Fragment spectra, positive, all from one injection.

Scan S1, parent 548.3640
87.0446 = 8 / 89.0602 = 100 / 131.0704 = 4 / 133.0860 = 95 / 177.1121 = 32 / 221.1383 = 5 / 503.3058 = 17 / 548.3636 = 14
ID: Ion C24H54NO12+, likely [M+NH4]+ of C24H50O12; structure open. Elutes at 4.1 min.
Fragment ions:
  87.0446 = C4H7O2+
  89.0602 = C4H9O2+
  131.0704 = C6H11O3+
  133.0860 = C6H13O3+
  177.1121 = C8H17O4+
  221.1383 = C10H21O5+
  503.3058 = C22H47O12+ (loss of C2H7N)
  548.3636 = C24H54NO12+ (precursor)
Possible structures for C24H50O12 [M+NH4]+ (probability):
  13% CCOCCOCCOCCOCCOCCOCCOCCOCCOCCOCCOCCO (in silico)
  87% not listed

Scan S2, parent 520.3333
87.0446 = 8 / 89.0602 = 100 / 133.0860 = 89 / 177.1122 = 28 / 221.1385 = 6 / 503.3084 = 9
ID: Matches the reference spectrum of undecaethylene glycol. Formula C22H46O12, ion [M+NH4]+, structure OCCOCCOCCOCCOCCOCCOCCOCCOCCOCCOCCO. Isomers are not excluded. Elutes at 4.2 min.
Fragment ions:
  87.0446 = C4H7O2+
  89.0602 = C4H9O2+ (piece *CCOCCO)
  133.0860 = C6H13O3+ (piece *CCOCCOCCO)
  177.1122 = C8H17O4+ (piece *CCOCCOCCOCCO)
  221.1385 = C10H21O5+ (piece *CCOCCOCCOCCOCCO)
  503.3084 = C22H47O12+ (loss of NH3)

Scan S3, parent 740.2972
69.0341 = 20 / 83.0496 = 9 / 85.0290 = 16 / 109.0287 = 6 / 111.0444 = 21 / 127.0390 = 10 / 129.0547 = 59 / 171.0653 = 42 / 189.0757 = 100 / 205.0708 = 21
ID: Ion C31H50NO19+, likely [M+NH4]+ of C31H46O19; structure open. Elutes at 4.2 min.
Fragment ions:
  69.0341 = C4H5O+
  83.0496 = C5H7O+
  85.0290 = C4H5O2+
  109.0287 = C6H5O2+
  111.0444 = C6H7O2+
  127.0390 = C6H7O3+
  129.0547 = C6H9O3+
  171.0653 = C8H11O4+
  189.0757 = C8H13O5+
  205.0708 = C8H13O6+

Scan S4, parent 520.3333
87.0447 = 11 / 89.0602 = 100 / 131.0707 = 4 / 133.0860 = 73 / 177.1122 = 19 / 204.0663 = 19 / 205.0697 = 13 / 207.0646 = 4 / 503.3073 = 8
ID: [M+NH4]+ of C22H46O12. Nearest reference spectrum undecaethylene glycol, OCCOCCOCCOCCOCCOCCOCCOCCOCCOCCOCCO; the fit is partial, so an isomer is as likely. Elutes at 4.2 min.
Fragment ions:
  87.0447 = C4H7O2+
  89.0602 = C4H9O2+
  131.0707 = C6H11O3+
  133.0860 = C6H13O3+
  177.1122 = C8H17O4+
  503.3073 = C22H47O12+ (loss of NH3)

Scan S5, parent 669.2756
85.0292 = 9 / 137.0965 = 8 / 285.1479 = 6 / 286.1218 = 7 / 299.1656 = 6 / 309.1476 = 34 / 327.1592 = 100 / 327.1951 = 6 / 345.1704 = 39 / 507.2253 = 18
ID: Composition C32H45O15+; not identified further. Elutes at 4.2 min.
Fragment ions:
  85.0292 = C4H5O2+
  137.0965 = C9H13O+
  285.1479 = C18H21O3+
  299.1656 = C19H23O3+
  327.1592 = C20H23O4+
  327.1951 = C21H27O3+
  345.1704 = C20H25O5+

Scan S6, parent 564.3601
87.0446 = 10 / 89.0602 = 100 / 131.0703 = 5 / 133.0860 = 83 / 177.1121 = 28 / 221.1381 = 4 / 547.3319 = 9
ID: Level 2: dodecaethylene glycol | C24H50O13 | [M+NH4]+ | OCCOCCOCCOCCOCCOCCOCCOCCOCCOCCOCCOCCO. Elutes at 4.2 min.
Fragment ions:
  87.0446 = C4H7O2+
  89.0602 = C4H9O2+ (piece *CCOCCO)
  131.0703 = C6H11O3+
  133.0860 = C6H13O3+ (piece *CCOCCOCCO)
  177.1121 = C8H17O4+ (piece *CCOCCOCCOCCO)
  221.1381 = C10H21O5+ (piece *CCOCCOCCOCCOCCO)
  547.3319 = C24H51O13+ (loss of NH3)

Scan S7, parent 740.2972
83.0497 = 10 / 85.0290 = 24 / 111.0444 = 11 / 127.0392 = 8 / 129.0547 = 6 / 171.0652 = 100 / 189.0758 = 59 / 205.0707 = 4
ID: Ion C31H50NO19+, likely [M+NH4]+ of C31H46O19; structure open. Elutes at 4.2 min.
Fragment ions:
  83.0497 = C5H7O+
  85.0290 = C4H5O2+
  111.0444 = C6H7O2+
  127.0392 = C6H7O3+
  129.0547 = C6H9O3+
  171.0652 = C8H11O4+
  189.0758 = C8H13O5+
  205.0707 = C8H13O6+

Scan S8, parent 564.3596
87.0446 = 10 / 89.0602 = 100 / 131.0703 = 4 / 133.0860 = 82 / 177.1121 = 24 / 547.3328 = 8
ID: Level 2: dodecaethylene glycol | C24H50O13 | [M+NH4]+ | OCCOCCOCCOCCOCCOCCOCCOCCOCCOCCOCCOCCO. Elutes at 4.2 min.
Fragment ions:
  87.0446 = C4H7O2+
  89.0602 = C4H9O2+ (piece *CCOCCO)
  131.0703 = C6H11O3+
  133.0860 = C6H13O3+ (piece *CCOCCOCCO)
  177.1121 = C8H17O4+ (piece *CCOCCOCCOCCO)
  547.3328 = C24H51O13+ (loss of NH3)

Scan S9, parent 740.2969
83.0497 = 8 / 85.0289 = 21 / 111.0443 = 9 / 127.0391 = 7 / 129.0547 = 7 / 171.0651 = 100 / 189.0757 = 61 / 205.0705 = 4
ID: Ion C31H50NO19+, likely [M+NH4]+ of C31H46O19; structure open. Elutes at 4.3 min.
Fragment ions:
  83.0497 = C5H7O+
  85.0289 = C4H5O2+
  111.0443 = C6H7O2+
  127.0391 = C6H7O3+
  129.0547 = C6H9O3+
  171.0651 = C8H11O4+
  189.0757 = C8H13O5+
  205.0705 = C8H13O6+

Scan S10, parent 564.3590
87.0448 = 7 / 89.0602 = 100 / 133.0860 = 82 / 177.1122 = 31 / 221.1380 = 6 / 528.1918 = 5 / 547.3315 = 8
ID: C24H50O13, [M+NH4]+: dodecaethylene glycol or an isomer (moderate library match). OCCOCCOCCOCCOCCOCCOCCOCCOCCOCCOCCOCCO. Elutes at 4.3 min.
Fragment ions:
  87.0448 = C4H7O2+
  89.0602 = C4H9O2+
  133.0860 = C6H13O3+
  177.1122 = C8H17O4+
  221.1380 = C10H21O5+
  547.3315 = C24H51O13+ (loss of NH3)

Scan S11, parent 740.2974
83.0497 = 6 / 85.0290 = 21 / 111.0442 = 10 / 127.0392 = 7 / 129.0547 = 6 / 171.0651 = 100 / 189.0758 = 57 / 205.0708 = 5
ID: Ion C31H50NO19+, likely [M+NH4]+ of C31H46O19; structure open. Elutes at 4.3 min.
Fragment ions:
  83.0497 = C5H7O+
  85.0290 = C4H5O2+
  111.0442 = C6H7O2+
  127.0392 = C6H7O3+
  129.0547 = C6H9O3+
  171.0651 = C8H11O4+
  189.0758 = C8H13O5+
  205.0708 = C8H13O6+

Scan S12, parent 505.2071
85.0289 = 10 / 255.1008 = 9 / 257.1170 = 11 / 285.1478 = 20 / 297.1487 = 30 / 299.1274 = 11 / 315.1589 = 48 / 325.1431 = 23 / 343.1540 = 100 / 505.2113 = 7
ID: Composition C26H33O10+; not identified further. Elutes at 4.3 min.
Fragment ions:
  85.0289 = C4H5O2+
  257.1170 = C16H17O3+
  285.1478 = C18H21O3+
  297.1487 = C19H21O3+
  299.1274 = C18H19O4+
  315.1589 = C19H23O4+
  325.1431 = C20H21O4+
  343.1540 = C20H23O5+
  505.2113 = C26H33O10+ (precursor)

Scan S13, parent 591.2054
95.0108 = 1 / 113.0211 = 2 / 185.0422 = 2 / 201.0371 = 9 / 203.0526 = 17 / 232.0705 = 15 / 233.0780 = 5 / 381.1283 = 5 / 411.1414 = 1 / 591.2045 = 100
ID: Level 3: related to the [M+Na]+ ion of a known compound, COc1ccc(C(OC2OC(CO)C(O)C(O)C2O)C(CO)Oc2ccc(C=CCO)cc2OC)cc1O, with +CH2O (+30.0106 Da). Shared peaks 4, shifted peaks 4. Ion C27H36NaO13+, neutral C27H36O13. The scaffold is a hypothesis. Elutes at 4.3 min.
Fragment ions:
  113.0211 = C3H6NaO3+
  185.0422 = C6H10NaO5+
  201.0371 = C6H10NaO6+
  203.0526 = C6H12NaO6+
  232.0705 = C11H13NaO4+•
  411.1414 = C21H24NaO7+
  591.2045 = C27H36NaO13+ (precursor)

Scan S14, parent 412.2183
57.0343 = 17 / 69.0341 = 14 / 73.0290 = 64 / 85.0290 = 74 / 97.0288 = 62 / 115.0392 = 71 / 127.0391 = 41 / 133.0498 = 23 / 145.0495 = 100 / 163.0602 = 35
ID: [M+NH4]+, C17H30O10, CCC=CCCOC1OC(COC2OCC(O)C(O)C2O)C(O)C(O)C1O, 3-Hexenylvicianoside [level 2] No standard was run, so an isomer is possible. Elutes at 4.3 min.
Fragment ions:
  57.0343 = C3H5O+
  69.0341 = C4H5O+
  73.0290 = C3H5O2+
  85.0290 = C4H5O2+
  97.0288 = C5H5O2+
  115.0392 = C5H7O3+
  127.0391 = C6H7O3+
  133.0498 = C5H9O4+
  145.0495 = C6H9O4+
  163.0602 = C6H11O5+

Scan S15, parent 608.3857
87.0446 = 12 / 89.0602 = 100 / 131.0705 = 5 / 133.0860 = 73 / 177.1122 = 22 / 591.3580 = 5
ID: C26H54O14, [M+NH4]+: HO-PEG13-OH or an isomer (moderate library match). OCCOCCOCCOCCOCCOCCOCCOCCOCCOCCOCCOCCOCCO. Elutes at 4.3 min.
Fragment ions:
  87.0446 = C4H7O2+
  89.0602 = C4H9O2+
  133.0860 = C6H13O3+
  177.1122 = C8H17O4+

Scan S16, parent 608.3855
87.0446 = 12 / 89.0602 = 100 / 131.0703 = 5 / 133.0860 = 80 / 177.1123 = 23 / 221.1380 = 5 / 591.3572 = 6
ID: Tentative: HO-PEG13-OH (C26H54O14, [M+NH4]+), C(COCCOCCOCCOCCO)OCCOCCOCCOCCOCCOCCOCCOCCO, or a close isomer. Elutes at 4.3 min.
Fragment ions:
  87.0446 = C4H7O2+
  89.0602 = C4H9O2+
  133.0860 = C6H13O3+
  177.1123 = C8H17O4+
  221.1380 = C10H21O5+

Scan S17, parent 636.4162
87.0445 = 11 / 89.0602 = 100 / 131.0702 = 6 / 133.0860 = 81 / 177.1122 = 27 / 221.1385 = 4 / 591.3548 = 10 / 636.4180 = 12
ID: Ion C28H62NO14+, likely [M+NH4]+ of C28H58O14; structure open. Elutes at 4.3 min.
Fragment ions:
  87.0445 = C4H7O2+
  89.0602 = C4H9O2+
  131.0702 = C6H11O3+
  133.0860 = C6H13O3+
  177.1122 = C8H17O4+
  221.1385 = C10H21O5+
  636.4180 = C28H62NO14+ (precursor)
Possible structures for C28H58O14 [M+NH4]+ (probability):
  19% CCOCCOCCOCCOCCOCCOCCOCCOCCOCCOCCOCCOCCOCCO
  13% OCCOCCOCCOCCOCCOCCOCCCCOCCOCCOCCOCCOCCOCCO (in silico)
  68% not listed

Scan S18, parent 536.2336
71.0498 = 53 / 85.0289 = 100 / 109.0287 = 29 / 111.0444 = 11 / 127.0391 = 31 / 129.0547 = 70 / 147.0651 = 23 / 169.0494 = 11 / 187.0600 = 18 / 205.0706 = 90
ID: Ion C23H38NO13+, likely [M+NH4]+ of C23H34O13; structure open. Elutes at 4.3 min.
Fragment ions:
  71.0498 = C4H7O+
  85.0289 = C4H5O2+
  109.0287 = C6H5O2+
  111.0444 = C6H7O2+
  127.0391 = C6H7O3+
  129.0547 = C6H9O3+
  147.0651 = C6H11O4+
  169.0494 = C8H9O4+
  187.0600 = C8H11O5+
  205.0706 = C8H13O6+

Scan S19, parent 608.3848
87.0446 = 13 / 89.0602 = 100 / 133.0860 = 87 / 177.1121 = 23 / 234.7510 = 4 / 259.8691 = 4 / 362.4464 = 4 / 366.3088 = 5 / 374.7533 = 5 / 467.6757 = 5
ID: HO-PEG13-OH, OCCOCCOCCOCCOCCOCCOCCOCCOCCOCCOCCOCCOCCO; C26H54O14, [M+NH4]+. No standard was run. Likely class: Organooxygen compounds. Elutes at 4.3 min.
Fragment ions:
  87.0446 = C4H7O2+
  89.0602 = C4H9O2+ (piece *CCOCCO)
  133.0860 = C6H13O3+ (piece *CCOCCOCCO)
  177.1121 = C8H17O4+ (piece *CCOCCOCCOCCO)
Possible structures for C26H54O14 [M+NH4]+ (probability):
  95% HO-PEG13-OH, OCCOCCOCCOCCOCCOCCOCCOCCOCCOCCOCCOCCOCCO
  5% not listed

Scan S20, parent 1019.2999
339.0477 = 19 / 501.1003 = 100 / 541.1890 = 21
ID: No confident match or formula. Elutes at 4.4 min.

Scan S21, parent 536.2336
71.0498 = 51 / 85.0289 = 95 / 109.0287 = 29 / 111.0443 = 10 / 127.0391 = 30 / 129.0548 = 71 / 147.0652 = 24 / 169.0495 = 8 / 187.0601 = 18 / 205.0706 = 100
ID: Ion C23H38NO13+, likely [M+NH4]+ of C23H34O13; structure open. Elutes at 4.4 min.
Fragment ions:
  71.0498 = C4H7O+
  85.0289 = C4H5O2+
  109.0287 = C6H5O2+
  111.0443 = C6H7O2+
  127.0391 = C6H7O3+
  129.0548 = C6H9O3+
  147.0652 = C6H11O4+
  169.0495 = C8H9O4+
  187.0601 = C8H11O5+
  205.0706 = C8H13O6+

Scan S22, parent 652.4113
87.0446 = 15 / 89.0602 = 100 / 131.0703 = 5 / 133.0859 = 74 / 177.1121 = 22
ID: [M+NH4]+ of C28H58O15. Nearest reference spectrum HO-PEG14-OH, OCCOCCOCCOCCOCCOCCOCCOCCOCCOCCOCCOCCOCCOCCO; the fit is partial, so an isomer is as likely. Elutes at 4.4 min.
Fragment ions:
  87.0446 = C4H7O2+
  89.0602 = C4H9O2+
  131.0703 = C6H11O3+
  133.0859 = C6H13O3+
  177.1121 = C8H17O4+

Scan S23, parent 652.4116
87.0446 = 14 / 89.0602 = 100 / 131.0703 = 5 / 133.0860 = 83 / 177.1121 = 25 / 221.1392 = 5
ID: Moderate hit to HO-PEG14-OH, C(COCCOCCOCCOCCOCCOCCOCCOCCOCCO)OCCOCCOCCOCCO; C28H58O15 as [M+NH4]+. The formula is firmer than the structure. Elutes at 4.4 min.
Fragment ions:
  87.0446 = C4H7O2+
  89.0602 = C4H9O2+
  131.0703 = C6H11O3+
  133.0860 = C6H13O3+
  177.1121 = C8H17O4+
  221.1392 = C10H21O5+

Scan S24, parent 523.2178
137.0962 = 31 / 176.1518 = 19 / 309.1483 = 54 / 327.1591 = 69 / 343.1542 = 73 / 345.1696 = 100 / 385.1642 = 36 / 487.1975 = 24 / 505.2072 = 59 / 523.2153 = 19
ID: Composition C26H35O11+; not identified further. Elutes at 4.4 min.
Fragment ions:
  137.0962 = C9H13O+
  309.1483 = C20H21O3+
  327.1591 = C20H23O4+
  343.1542 = C20H23O5+
  345.1696 = C20H25O5+
  385.1642 = C22H25O6+
  487.1975 = C26H31O9+ (loss of 2 H2O)
  505.2072 = C26H33O10+ (loss of H2O)
  523.2153 = C26H35O11+ (precursor)

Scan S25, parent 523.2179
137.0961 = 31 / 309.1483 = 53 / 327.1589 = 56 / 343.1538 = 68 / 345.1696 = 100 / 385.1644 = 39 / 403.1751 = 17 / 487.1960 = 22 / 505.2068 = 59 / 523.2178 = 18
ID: Composition C26H35O11+; not identified further. Elutes at 4.4 min.
Fragment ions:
  137.0961 = C9H13O+
  309.1483 = C20H21O3+
  327.1589 = C20H23O4+
  343.1538 = C20H23O5+
  345.1696 = C20H25O5+
  385.1644 = C22H25O6+
  403.1751 = C22H27O7+
  487.1960 = C26H31O9+ (loss of 2 H2O)
  505.2068 = C26H33O10+ (loss of H2O)
  523.2178 = C26H35O11+ (precursor)

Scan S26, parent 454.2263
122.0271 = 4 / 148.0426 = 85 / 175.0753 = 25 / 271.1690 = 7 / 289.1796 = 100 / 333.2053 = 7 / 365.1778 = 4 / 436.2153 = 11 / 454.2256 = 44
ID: Formula only (level 4): C23H35NO6S, [M+H]+. Elutes at 4.5 min.
Fragment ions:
  122.0271 = C3H8NO2S+
  148.0426 = C5H10NO2S+
  175.0753 = C11H11O2+
  271.1690 = C18H23O2+
  289.1796 = C18H25O3+
  333.2053 = C20H29O4+
  365.1778 = C20H29O4S+ (loss of C3H7NO2)
  436.2153 = C23H34NO5S+ (loss of H2O)
  454.2256 = C23H36NO6S+ (precursor)

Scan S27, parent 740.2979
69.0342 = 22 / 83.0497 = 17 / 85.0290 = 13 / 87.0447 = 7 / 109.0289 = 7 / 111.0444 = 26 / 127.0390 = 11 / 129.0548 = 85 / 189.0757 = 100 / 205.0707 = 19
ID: Ion C31H50NO19+, likely [M+NH4]+ of C31H46O19; structure open. Elutes at 4.5 min.
Fragment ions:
  69.0342 = C4H5O+
  83.0497 = C5H7O+
  85.0290 = C4H5O2+
  87.0447 = C4H7O2+
  109.0289 = C6H5O2+
  111.0444 = C6H7O2+
  127.0390 = C6H7O3+
  129.0548 = C6H9O3+
  189.0757 = C8H13O5+
  205.0707 = C8H13O6+

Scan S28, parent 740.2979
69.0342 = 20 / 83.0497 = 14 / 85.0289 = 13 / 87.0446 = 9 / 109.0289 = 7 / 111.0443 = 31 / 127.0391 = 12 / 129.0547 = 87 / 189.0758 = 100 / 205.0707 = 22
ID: Ion C31H50NO19+, likely [M+NH4]+ of C31H46O19; structure open. Elutes at 4.5 min.
Fragment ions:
  69.0342 = C4H5O+
  83.0497 = C5H7O+
  85.0289 = C4H5O2+
  87.0446 = C4H7O2+
  109.0289 = C6H5O2+
  111.0443 = C6H7O2+
  127.0391 = C6H7O3+
  129.0547 = C6H9O3+
  189.0758 = C8H13O5+
  205.0707 = C8H13O6+

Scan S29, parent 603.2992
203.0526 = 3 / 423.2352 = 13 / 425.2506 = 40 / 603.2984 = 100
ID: Ion C27H48NaO13+, likely [M+Na]+ of C27H48O13; structure open. Elutes at 4.5 min.
Fragment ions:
  203.0526 = C6H12NaO6+
  423.2352 = C21H36NaO7+
  425.2506 = C21H38NaO7+
  603.2984 = C27H48NaO13+ (precursor)
Possible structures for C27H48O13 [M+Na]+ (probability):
  13% C=CC(C)(CCC=C(C)CCC(OC1OC(CO)C(O)C(O)C1O)C(C)(C)O)OC1OC(CO)C(O)C(O)C1O (in silico)
  5% C=CC(C)(CCC=C(C)CCC(O)C(C)(C)OC1OC(CO)C(O)C(O)C1O)OC1OC(CO)C(O)C(O)C1O (in silico)
  82% not listed

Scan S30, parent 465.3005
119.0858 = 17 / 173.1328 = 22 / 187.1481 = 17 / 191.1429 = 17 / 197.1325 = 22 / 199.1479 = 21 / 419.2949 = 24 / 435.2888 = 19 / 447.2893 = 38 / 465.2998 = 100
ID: Composition C30H41O4+; not identified further. Elutes at 4.5 min.
Fragment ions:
  119.0858 = C9H11+
  173.1328 = C13H17+
  187.1481 = C14H19+
  191.1429 = C13H19O+
  197.1325 = C15H17+
  199.1479 = C15H19+
  419.2949 = C29H39O2+ (loss of CH2O2)
  435.2888 = C29H39O3+ (loss of CH2O)
  447.2893 = C30H39O3+ (loss of H2O)
  465.2998 = C30H41O4+ (precursor)

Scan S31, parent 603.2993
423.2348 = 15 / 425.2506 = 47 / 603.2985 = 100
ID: Ion C27H48NaO13+, likely [M+Na]+ of C27H48O13; structure open. Elutes at 4.6 min.
Fragment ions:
  423.2348 = C21H36NaO7+
  425.2506 = C21H38NaO7+
  603.2985 = C27H48NaO13+ (precursor)
Possible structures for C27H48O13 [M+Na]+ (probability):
  13% C=CC(C)(CCC=C(C)CCC(OC1OC(CO)C(O)C(O)C1O)C(C)(C)O)OC1OC(CO)C(O)C(O)C1O (in silico)
  5% C=CC(C)(CCC=C(C)CCC(O)C(C)(C)OC1OC(CO)C(O)C(O)C1O)OC1OC(CO)C(O)C(O)C1O (in silico)
  82% not listed

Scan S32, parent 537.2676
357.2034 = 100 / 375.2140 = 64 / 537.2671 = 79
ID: Composition C26H42NaO10+; not identified further. Elutes at 4.6 min.
Fragment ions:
  357.2034 = C20H30NaO4+
  375.2140 = C20H32NaO5+
  537.2671 = C26H42NaO10+ (precursor)
Possible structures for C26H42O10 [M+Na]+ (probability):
  14% CC12CCC3C(CC(O)C4C(C)(C(=O)O)CCCC34C)(C1)OC2COC1OC(CO)C(O)C(O)C1O
  3% CC(COC1OC(CO)C(O)C(O)C1O)C1CC2C3(C)CC4(O)OC(C5C3CCC5(C)O)C2(O)C14C
  83% not listed

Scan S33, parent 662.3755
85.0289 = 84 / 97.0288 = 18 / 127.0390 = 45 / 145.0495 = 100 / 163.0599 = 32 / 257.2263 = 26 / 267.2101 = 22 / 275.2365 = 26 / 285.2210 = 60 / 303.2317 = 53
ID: Ion C32H56NO13+, likely [M+NH4]+ of C32H52O13; structure open. Elutes at 4.6 min.
Fragment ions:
  85.0289 = C4H5O2+
  97.0288 = C5H5O2+
  127.0390 = C6H7O3+
  145.0495 = C6H9O4+
  163.0599 = C6H11O5+
  257.2263 = C19H29+
  267.2101 = C20H27+
  275.2365 = C19H31O+
  285.2210 = C20H29O+
  303.2317 = C20H31O2+

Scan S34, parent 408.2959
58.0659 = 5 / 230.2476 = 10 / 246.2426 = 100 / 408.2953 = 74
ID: Composition C20H42NO7+; not identified further. Elutes at 4.7 min.
Fragment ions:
  58.0659 = C3H8N+
  230.2476 = C14H32NO+
  246.2426 = C14H32NO2+
  408.2953 = C20H42NO7+ (precursor)

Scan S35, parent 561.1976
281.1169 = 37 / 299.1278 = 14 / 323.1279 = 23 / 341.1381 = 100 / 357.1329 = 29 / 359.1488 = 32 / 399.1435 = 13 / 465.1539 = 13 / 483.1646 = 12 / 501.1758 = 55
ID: Composition C28H33O12+; not identified further. Elutes at 4.7 min.
Fragment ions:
  281.1169 = C18H17O3+
  299.1278 = C18H19O4+
  323.1279 = C20H19O4+
  341.1381 = C20H21O5+
  357.1329 = C20H21O6+
  359.1488 = C20H23O6+
  399.1435 = C22H23O7+
  465.1539 = C26H25O8+ (loss of C2H8O4)
  483.1646 = C26H27O9+ (loss of C2H6O3)
  501.1758 = C26H29O10+ (loss of C2H4O2)

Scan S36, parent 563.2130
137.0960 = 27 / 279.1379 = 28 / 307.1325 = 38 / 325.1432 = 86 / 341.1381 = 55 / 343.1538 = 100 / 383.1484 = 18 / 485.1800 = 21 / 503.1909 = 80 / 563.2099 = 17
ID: Composition C28H35O12+; not identified further. Elutes at 4.7 min.
Fragment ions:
  137.0960 = C9H13O+
  279.1379 = C19H19O2+
  307.1325 = C20H19O3+
  325.1432 = C20H21O4+
  341.1381 = C20H21O5+
  343.1538 = C20H23O5+
  383.1484 = C22H23O6+
  485.1800 = C26H29O9+ (loss of C2H6O3)
  503.1909 = C26H31O10+ (loss of C2H4O2)
  563.2099 = C28H35O12+ (precursor)

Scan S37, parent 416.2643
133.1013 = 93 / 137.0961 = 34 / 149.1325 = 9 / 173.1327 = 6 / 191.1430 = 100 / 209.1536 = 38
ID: Best ion formula, uncertain: C21H38NO7+. Elutes at 4.7 min.
Fragment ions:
  133.1013 = C10H13+
  137.0961 = C9H13O+
  149.1325 = C11H17+
  173.1327 = C13H17+
  191.1430 = C13H19O+
  209.1536 = C13H21O2+

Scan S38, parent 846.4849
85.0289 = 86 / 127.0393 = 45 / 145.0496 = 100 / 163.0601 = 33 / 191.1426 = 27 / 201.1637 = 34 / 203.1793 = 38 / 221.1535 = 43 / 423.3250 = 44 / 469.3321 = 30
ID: Ion C42H72NO16+, likely [M+NH4]+ of C42H68O16; structure open. Elutes at 4.7 min.
Fragment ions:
  85.0289 = C4H5O2+
  127.0393 = C6H7O3+
  145.0496 = C6H9O4+
  163.0601 = C6H11O5+
  191.1426 = C13H19O+
  201.1637 = C15H21+
  203.1793 = C15H23+
  221.1535 = C14H21O2+
  423.3250 = C29H43O2+
  469.3321 = C30H45O4+

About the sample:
Source: Plectranthus barbatus
Acquired on: Orbitrap Fusion
Sample: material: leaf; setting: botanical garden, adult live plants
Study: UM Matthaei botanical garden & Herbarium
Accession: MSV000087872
